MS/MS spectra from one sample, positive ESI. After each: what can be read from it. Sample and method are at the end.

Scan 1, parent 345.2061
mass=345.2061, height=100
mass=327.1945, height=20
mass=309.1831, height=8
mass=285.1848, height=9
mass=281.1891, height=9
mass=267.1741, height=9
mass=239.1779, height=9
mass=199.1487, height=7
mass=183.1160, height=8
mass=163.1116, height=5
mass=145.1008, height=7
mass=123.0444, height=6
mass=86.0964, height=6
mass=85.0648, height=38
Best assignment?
Level 4: C21H29O4+. Eluted at 2.9 min.
Peak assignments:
  85.0648 = C5H9O+
  123.0444 = C7H7O2+
  145.1008 = C11H13+
  163.1116 = C11H15O+
  183.1160 = C14H15+
  199.1487 = C15H19+
  267.1741 = C19H23O+ loss of C2H6O3
  281.1891 = C20H25O+ loss of CH2O2 + H2O
  285.1848 = C19H25O2+ loss of C2H4O2
  327.1945 = C21H27O3+ loss of H2O
  345.2061 = C21H29O4+ (precursor)

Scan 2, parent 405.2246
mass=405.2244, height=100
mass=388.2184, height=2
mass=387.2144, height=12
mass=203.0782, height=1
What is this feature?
The ion is C21H34NaO6+. Estimated probability 0.93. Eluted at 2.9 min.
Possible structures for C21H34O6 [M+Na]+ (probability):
  Bicycloalternarene A, CC(C)=CCCC(C)(O)C(O)CCC(C)(O)C1CC2=C(CCC(O)C2=O)O1, p=13%
  Bicycloalternarene B, CC(=CCCC(C)(O)C1CC2=C(CCC(O)C2=O)O1)CCC(O)C(C)(C)O, p=5%
  not listed, p=82%
Peak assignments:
  387.2144 = C21H32NaO5+ loss of H2O
  405.2244 = C21H34NaO6+ (precursor)

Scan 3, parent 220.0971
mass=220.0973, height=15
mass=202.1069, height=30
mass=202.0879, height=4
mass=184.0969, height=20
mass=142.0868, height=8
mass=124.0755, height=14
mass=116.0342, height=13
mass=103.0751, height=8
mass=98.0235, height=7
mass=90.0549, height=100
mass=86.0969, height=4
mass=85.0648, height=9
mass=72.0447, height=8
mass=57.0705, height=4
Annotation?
Ion formula probably C12H14NO3+. Estimated probability 0.71. Eluted at 0.5 min.
Peak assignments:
  72.0447 = C3H6NO+
  85.0648 = C5H9O+
  90.0549 = C3H8NO2+
  98.0235 = C4H4NO2+
  116.0342 = C4H6NO3+
  124.0755 = C7H10NO+ loss of C5H4O2
  220.0973 = C12H14NO3+ (precursor)

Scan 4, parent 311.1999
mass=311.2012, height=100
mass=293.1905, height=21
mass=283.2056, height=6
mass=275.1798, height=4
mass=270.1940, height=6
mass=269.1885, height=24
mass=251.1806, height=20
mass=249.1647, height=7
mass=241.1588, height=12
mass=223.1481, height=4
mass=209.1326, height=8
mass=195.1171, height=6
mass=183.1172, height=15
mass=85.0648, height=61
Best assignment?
The ion is C21H27O2+. Estimated probability 0.99. Eluted at 2.7 min.
Possible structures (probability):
  CC(=O)C1CC=C2C3=C(CCC21C)C1(C)CCC(=O)C=C1CC3 as [M+H]+, p=26%
  CC(=O)C1CCC2C3C=CC4=CC(=O)CCC4(C)C3C(O)CC12C as [M+H-H2O]+, p=9%
  12ss-Hydroxy-pregna-4,6-dien-3,20-dion, CC(=O)C1CCC2C3C=CC4=CC(=O)CCC4(C)C3CC(O)C12C as [M+H-H2O]+, p=8%
  not listed, p=57%
Peak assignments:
  85.0648 = C5H9O+
  183.1172 = C14H15+
  195.1171 = C15H15+
  209.1326 = C16H17+
  223.1481 = C17H19+ loss of C4H8O2
  241.1588 = C17H21O+ loss of C4H6O
  275.1798 = C21H23+ loss of 2 H2O
  283.2056 = C20H27O+ loss of CO
  293.1905 = C21H25O+ loss of H2O
  311.2012 = C21H27O2+ (precursor)

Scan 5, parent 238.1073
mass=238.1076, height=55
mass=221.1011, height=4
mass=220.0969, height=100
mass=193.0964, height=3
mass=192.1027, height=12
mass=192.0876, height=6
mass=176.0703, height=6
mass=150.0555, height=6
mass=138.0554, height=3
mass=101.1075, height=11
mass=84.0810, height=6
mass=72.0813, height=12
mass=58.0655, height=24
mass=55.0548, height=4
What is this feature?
Likely formula C12H15NO4 ([M+H]+, ion C12H16NO4+). Estimated probability 0.88. Eluted at 0.4 min.
Possible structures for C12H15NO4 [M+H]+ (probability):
  4-(4-carboxybutylamino)benzoic acid, O=C(O)CCCCNc1ccc(C(=O)O)cc1, p=15%
  not listed, p=85%
Peak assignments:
  58.0655 = C3H8N+
  72.0813 = C4H10N+
  84.0810 = C5H10N+
  150.0555 = C8H8NO2+ loss of C4H8O2
  176.0703 = C10H10NO2+ loss of C2H6O2
  192.1027 = C11H14NO2+ loss of CH2O2
  220.0969 = C12H14NO3+ loss of H2O
  238.1076 = C12H16NO4+ (precursor)

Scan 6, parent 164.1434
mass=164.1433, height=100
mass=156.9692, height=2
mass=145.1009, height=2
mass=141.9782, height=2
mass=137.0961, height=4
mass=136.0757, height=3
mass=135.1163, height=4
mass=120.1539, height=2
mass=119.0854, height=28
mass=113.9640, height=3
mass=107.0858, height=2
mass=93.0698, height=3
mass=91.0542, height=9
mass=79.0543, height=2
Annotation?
The ion is C11H18N+. Estimated probability 1.00. Eluted at 2.7 min.
Peak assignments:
  79.0543 = C6H7+ loss of C5H11N
  91.0542 = C7H7+ loss of C4H11N
  93.0698 = C7H9+ loss of C4H9N
  107.0858 = C8H11+ loss of C3H7N
  119.0854 = C9H11+ loss of C2H7N
  135.1163 = C10H15+ loss of CH3N
  164.1433 = C11H18N+ (precursor)

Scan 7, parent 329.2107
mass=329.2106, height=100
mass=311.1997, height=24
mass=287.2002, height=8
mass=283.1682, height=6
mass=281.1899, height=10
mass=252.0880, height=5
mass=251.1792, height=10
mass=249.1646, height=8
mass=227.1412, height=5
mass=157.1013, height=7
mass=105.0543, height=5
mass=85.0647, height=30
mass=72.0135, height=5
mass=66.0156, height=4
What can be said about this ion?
The ion is C21H29O3+. Estimated probability 1.00. Eluted at 2.8 min.
Peak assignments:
  85.0647 = C5H9O+
  105.0543 = C4H9O3+
  157.1013 = C12H13+
  251.1792 = C19H23+ loss of C2H6O3
  281.1899 = C20H25O+ loss of CH4O2
  283.1682 = C19H23O2+ loss of C2H6O
  287.2002 = C19H27O2+ loss of C2H2O
  311.1997 = C21H27O2+ loss of H2O
  329.2106 = C21H29O3+ (precursor)

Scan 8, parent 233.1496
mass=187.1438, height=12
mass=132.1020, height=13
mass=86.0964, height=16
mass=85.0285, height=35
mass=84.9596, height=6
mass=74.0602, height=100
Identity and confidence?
Likely formula C10H20N2O4 ([M+H]+, ion C10H21N2O4+). Class: Carboxylic acids and derivatives. Estimated probability 0.97. Eluted at 0.6 min.
Peak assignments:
  74.0602 = C3H8NO+
  85.0285 = C4H5O2+
  86.0964 = C5H12N+
  132.1020 = C6H14NO2+
  187.1438 = C9H19N2O2+ loss of CH2O2

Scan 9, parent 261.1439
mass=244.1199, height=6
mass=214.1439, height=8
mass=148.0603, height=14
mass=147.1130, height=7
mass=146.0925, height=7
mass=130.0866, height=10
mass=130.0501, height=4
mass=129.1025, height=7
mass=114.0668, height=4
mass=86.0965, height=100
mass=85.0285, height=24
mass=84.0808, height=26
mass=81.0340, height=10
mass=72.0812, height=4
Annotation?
Tentative: Leu-Glu (C11H20N2O5, [M+H]+), NC(CC(C)C)C(=O)NC(CCC(=O)O)C(=O)O, or a close isomer. Class: Organic acids and derivatives > Carboxylic acids and derivatives. Eluted at 0.4 min.
Peak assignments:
  72.0812 = C4H10N+
  84.0808 = C5H10N+
  85.0285 = C4H5O2+
  86.0965 = C5H12N+
  129.1025 = C6H13N2O+
  130.0501 = C5H8NO3+
  130.0866 = C6H12NO2+
  147.1130 = C6H15N2O2+
  148.0603 = C5H10NO4+

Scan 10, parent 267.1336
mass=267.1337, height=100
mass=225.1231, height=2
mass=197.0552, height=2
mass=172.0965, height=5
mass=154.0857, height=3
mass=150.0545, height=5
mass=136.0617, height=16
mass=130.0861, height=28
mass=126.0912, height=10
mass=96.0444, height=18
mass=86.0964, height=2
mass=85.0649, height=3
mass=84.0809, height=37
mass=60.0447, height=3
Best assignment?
The ion is C13H19N2O4+. Class: Carboxylic acids and derivatives. Estimated probability 0.96. Eluted at 0.4 min.
Possible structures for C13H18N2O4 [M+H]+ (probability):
  CC(=O)NC(CCCCn1ccc(=O)cc1)C(=O)O (in silico), p=12%
  CC(=O)NC(CCCC[n+]1cccc(O)c1)C(=O)[O-] (in silico), p=3%
  not listed, p=85%
Peak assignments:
  60.0447 = C2H6NO+
  84.0809 = C5H10N+
  85.0649 = C5H9O+
  86.0964 = C5H12N+
  96.0444 = C5H6NO+
  126.0912 = C7H12NO+
  130.0861 = C6H12NO2+
  150.0545 = C8H8NO2+
  154.0857 = C8H12NO2+
  172.0965 = C8H14NO3+ loss of C5H5NO
  197.0552 = C8H9N2O4+ loss of C5H10
  225.1231 = C11H17N2O3+ loss of C2H2O
  267.1337 = C13H19N2O4+ (precursor)

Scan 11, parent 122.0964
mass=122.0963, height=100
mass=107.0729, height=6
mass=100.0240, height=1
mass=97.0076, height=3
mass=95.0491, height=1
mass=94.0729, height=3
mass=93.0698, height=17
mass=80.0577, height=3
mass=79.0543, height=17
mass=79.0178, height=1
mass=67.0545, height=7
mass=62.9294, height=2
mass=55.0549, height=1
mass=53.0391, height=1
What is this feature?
Likely formula C8H11N ([M+H]+, ion C8H12N+). Estimated probability 0.96. Eluted at 2.7 min.
Peak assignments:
  53.0391 = C4H5+ loss of C4H7N
  55.0549 = C4H7+ loss of C4H5N
  67.0545 = C5H7+ loss of C3H5N
  79.0543 = C6H7+ loss of C2H5N
  93.0698 = C7H9+ loss of CH3N
  107.0729 = C7H9N+•
  122.0963 = C8H12N+ (precursor)

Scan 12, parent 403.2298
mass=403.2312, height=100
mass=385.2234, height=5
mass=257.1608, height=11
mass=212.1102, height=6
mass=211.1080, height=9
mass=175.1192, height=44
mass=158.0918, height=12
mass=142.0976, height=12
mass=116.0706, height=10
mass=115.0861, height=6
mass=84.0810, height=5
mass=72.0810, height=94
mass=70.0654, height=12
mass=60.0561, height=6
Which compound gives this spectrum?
Likely formula C16H30N6O6 ([M+H]+, ion C16H31N6O6+). Class: Polypeptides. Estimated probability 0.98. Eluted at 0.4 min.
Peak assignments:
  70.0654 = C4H8N+
  72.0810 = C4H10N+
  84.0810 = C5H10N+
  115.0861 = C5H11N2O+
  116.0706 = C5H10NO2+
  142.0976 = C6H12N3O+
  158.0918 = C6H12N3O2+
  175.1192 = C6H15N4O2+
  211.1080 = C10H15N2O3+
  257.1608 = C11H21N4O3+
  403.2312 = C16H31N6O6+ (precursor)

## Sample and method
Organism or sample type: Rattus norvegicus
Instrument: Q Exactive
Material: cecum
Setting: site MI
Method: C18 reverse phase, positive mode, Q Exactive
Extract: 50% MeOH
Dataset: CMI - SEED - Cecum Metabolomics
Tags: rat, cecum, SEED, CMI
